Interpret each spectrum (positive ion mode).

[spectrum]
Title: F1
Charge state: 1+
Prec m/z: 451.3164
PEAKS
	104.1063 3.8
	156.1012 6.4 [C8H14NO2+]
	170.1174 8.2 [C9H16NO2+]
	196.1334 4.9 [C11H18NO2+]
	282.9497 2.5
	389.1591 3.5
	415.2948 40.5 [C25H39N2O3+ loss of 2 H2O]
	418.7464 3.0
	426.8368 2.6
	433.3053 100.0 [C25H41N2O4+ loss of H2O]
Interpretation: Composition C25H43N2O5+; not identified further. Confidence 0.98. Retention 4.4 min.

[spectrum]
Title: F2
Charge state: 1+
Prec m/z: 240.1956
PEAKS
	69.0695 16.2 [C5H9+ loss of C9H17NO2]
	86.0592 2.2 [C4H8NO+ loss of C10H18O]
	87.0436 3.6 [C4H7O2+ loss of C10H19N]
	104.0700 44.0 [C4H10NO2+ loss of C10H16]
	105.0731 2.1
	116.0698 4.6 [C5H10NO2+ loss of C9H16]
	170.1170 7.5 [C9H16NO2+ loss of C5H10]
	172.1327 38.3 [C9H18NO2+ loss of C5H8]
	173.1362 4.4
	240.1941 100.0 [precursor]
Interpretation: Ion C14H26NO2+, likely [M+H]+ of C14H25NO2; structure open. Confidence 0.85. Retention 4.5 min.
Structure candidates for C14H25NO2 [M+H]+, most likely first: CC(C)=CCN(CC=C(C)C)CCCC(=O)O (in silico) (11%); not listed (89%)

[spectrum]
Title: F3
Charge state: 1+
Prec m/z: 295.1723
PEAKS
	107.0848 0.6 [C8H11+ loss of C9H16O2S]
	125.0955 0.9 [C8H13O+ loss of C9H14OS]
	137.0413 0.9 [C8H9S+ loss of C9H18O2]
	143.0521 1.4 [C7H11OS+ loss of C10H16O]
	143.0848 0.8 [C11H11+ loss of C6H16O2S]
	161.0956 0.7 [C11H13O+ loss of C6H14OS]
	171.1161 0.6 [C13H15+ loss of C4H12O2S]
	295.1714 100.0 [precursor]
Interpretation: Precursor ion composition C17H27O2S+; no structure assigned. Retention 4.6 min.

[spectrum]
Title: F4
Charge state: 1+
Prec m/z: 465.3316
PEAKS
	156.1010 3.6 [C8H14NO2+]
	170.1166 4.5 [C9H16NO2+]
	196.1332 4.3 [C11H18NO2+]
	203.1405 1.8
	264.2309 5.9 [C17H30NO+]
	278.2450 1.6
	415.2943 26.4 [C25H39N2O3+ loss of CH6O2]
	433.3043 61.7 [C25H41N2O4+ loss of CH4O]
	447.3229 7.5
	465.3307 100.0 [precursor]
Interpretation: Composition C26H45N2O5+; not identified further. Confidence 0.97. Retention 5.2 min.

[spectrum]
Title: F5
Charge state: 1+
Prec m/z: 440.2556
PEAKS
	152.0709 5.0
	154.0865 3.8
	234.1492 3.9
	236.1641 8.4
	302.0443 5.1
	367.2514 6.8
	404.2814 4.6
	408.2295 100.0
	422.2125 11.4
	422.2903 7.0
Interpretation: No confident match or formula. Retention 5.8 min.

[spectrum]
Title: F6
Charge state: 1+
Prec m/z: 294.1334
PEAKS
	122.0595 100.0 [C7H8NO+ loss of C8H12O4]
	136.0751 16.4 [C8H10NO+ loss of C7H10O4]
	164.0701 24.2 [C9H10NO2+ loss of C6H10O3]
	192.1013 48.8 [C11H14NO2+ loss of C4H6O3]
	230.1167 19.7 [C14H16NO2+ loss of CH2O2 + H2O]
	232.1325 18.2 [C14H18NO2+ loss of CH2O3]
	234.1116 17.2 [C13H16NO3+ loss of C2H4O2]
	248.1275 42.6 [C14H18NO3+ loss of CH2O2]
	266.1387 27.3 [C14H20NO4+ loss of CO]
	294.1348 71.1 [precursor]
Interpretation: Ion C15H20NO5+, likely [M+H]+ of C15H19NO5; structure open. Confidence 0.84. Retention 6.0 min.

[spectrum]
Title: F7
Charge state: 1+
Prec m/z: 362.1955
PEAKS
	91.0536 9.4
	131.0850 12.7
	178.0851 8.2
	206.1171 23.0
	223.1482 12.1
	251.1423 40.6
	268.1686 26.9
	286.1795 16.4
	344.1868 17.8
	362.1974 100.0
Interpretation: No confident match or formula. Retention 6.0 min.

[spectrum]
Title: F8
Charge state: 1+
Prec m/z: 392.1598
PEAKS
	130.0647 29.1 [C9H8N+]
	158.0596 43.5 [C10H8NO+]
	160.0754 100.0 [C10H10NO+]
	189.1019 77.6 [C11H13N2O+]
	201.1021 31.3 [C12H13N2O+ loss of C10H9NO3]
	217.0962 31.3 [C12H13N2O2+ loss of C10H9NO2]
	227.0811 33.7 [C13H11N2O2+ loss of C9H11NO2]
	245.0917 81.2 [C13H13N2O3+ loss of C9H9NO]
	374.2678 94.3
	383.9995 37.8
Interpretation: Ion C22H22N3O4+, likely [M+H]+ of C22H21N3O4; structure open. Confidence 0.94. Retention 6.0 min.
Structure candidates for C22H21N3O4 [M+H]+, most likely first: N#CCCOc1ccc(C2OC(c3c[nH]c4ccccc34)C(=O)NC2CO)cc1 (22%); N#CCCOc1ccc(C(O)C2COC(c3c[nH]c4ccccc34)C(=O)N2)cc1 (13%); not listed (65%)

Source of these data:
Source given for the study: environmental samples
Acquired on: LTQ Orbitrap Elite
Material: seawater dissolved organic matter
Extract: PPL solid-phase extraction
Method: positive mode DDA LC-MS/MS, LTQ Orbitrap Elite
Setting: coastal pier, diel sampling
Dataset: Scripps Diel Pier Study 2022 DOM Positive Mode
